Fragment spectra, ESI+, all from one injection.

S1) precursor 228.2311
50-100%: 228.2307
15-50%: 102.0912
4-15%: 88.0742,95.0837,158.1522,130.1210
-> Ion C14H30NO+, likely [M+H]+ of C14H29NO; structure open. Confidence 0.91. Retention 422 s.
Ranked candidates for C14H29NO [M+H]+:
N-heptylheptanamide, CCCCCCCNC(=O)CCCCCC, p=0.30
Tetradecanamide, CCCCCCCCCCCCCC(N)=O, p=0.09
N-decylbutanamide, CCCCCCCCCCNC(=O)CCC, p=0.06
N-dodecylacetamide, CCCCCCCCCCCCNC(C)=O, p=0.05
none of these, p=0.50
Peak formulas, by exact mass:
228.2307 = C14H30NO+ precursor
130.1210 = C7H16NO+ (loss of C7H14)
102.0912 = C5H12NO+
88.0742 = C4H10NO+

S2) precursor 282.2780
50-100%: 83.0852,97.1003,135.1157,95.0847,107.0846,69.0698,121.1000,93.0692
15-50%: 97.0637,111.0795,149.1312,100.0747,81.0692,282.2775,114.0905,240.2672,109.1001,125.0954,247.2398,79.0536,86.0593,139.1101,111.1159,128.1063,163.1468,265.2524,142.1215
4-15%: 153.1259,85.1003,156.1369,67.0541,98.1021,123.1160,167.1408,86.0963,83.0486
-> Ion formula C18H36NO+; adduct and structure open. Likely class: Fatty Acyls. Confidence 1.00. Retention 478 s.
Peak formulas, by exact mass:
282.2775 = C18H36NO+ precursor
265.2524 = C18H33O+ (loss of NH3)
247.2398 = C18H31+ (loss of H2O + NH3)
240.2672 = C16H34N+ (loss of C2H2O)
156.1369 = C9H18NO+
153.1259 = C10H17O+
149.1312 = C11H17+
142.1215 = C8H16NO+
139.1101 = C9H15O+
135.1157 = C10H15+
128.1063 = C7H14NO+
125.0954 = C8H13O+
123.1160 = C9H15+
121.1000 = C9H13+
114.0905 = C6H12NO+
111.1159 = C8H15+
111.0795 = C7H11O+
109.1001 = C8H13+
107.0846 = C8H11+
100.0747 = C5H10NO+
97.1003 = C7H13+
97.0637 = C6H9O+
95.0847 = C7H11+
93.0692 = C7H9+
86.0963 = C5H12N+
86.0593 = C4H8NO+
85.1003 = C6H13+
83.0852 = C6H11+
83.0486 = C5H7O+
81.0692 = C6H9+
79.0536 = C6H7+
69.0698 = C5H9+
67.0541 = C5H7+

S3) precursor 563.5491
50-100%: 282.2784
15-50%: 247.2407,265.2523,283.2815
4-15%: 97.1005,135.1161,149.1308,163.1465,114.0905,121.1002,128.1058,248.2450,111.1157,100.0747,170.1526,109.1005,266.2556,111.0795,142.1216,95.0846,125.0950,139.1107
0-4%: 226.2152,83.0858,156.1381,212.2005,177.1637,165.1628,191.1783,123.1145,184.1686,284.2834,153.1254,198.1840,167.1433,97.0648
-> Ion formula C36H71N2O2+; adduct and structure open. Likely class: Fatty Acyls. Confidence 0.98. Retention 484 s.
Peak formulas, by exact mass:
282.2784 = C18H36NO+
265.2523 = C18H33O+
170.1526 = C10H20NO+
163.1465 = C12H19+
149.1308 = C11H17+
142.1216 = C8H16NO+
139.1107 = C9H15O+
135.1161 = C10H15+
128.1058 = C7H14NO+
125.0950 = C8H13O+
121.1002 = C9H13+
114.0905 = C6H12NO+
111.1157 = C8H15+
111.0795 = C7H11O+
109.1005 = C8H13+
100.0747 = C5H10NO+
97.1005 = C7H13+
95.0846 = C7H11+

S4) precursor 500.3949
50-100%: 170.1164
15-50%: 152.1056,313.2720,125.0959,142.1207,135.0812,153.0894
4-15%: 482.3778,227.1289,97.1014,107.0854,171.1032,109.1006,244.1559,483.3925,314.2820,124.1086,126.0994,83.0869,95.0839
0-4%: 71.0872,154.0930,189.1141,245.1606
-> Ion C28H54NO6+, likely [M+H]+ of C28H53NO6; structure open. Likely class: Glycerolipids. Confidence 0.98. Retention 498 s.
Peak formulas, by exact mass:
313.2720 = C19H37O3+
244.1559 = C12H22NO4+
227.1289 = C12H19O4+
171.1032 = C9H15O3+
170.1164 = C9H16NO2+
153.0894 = C9H13O2+
152.1056 = C9H14NO+
135.0812 = C9H11O+
125.0959 = C8H13O+
109.1006 = C8H13+
107.0854 = C8H11+
97.1014 = C7H13+
95.0839 = C7H11+
83.0869 = C6H11+

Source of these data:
Acquired on: maXis
Method: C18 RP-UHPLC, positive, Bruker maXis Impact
Run type: blank
Title: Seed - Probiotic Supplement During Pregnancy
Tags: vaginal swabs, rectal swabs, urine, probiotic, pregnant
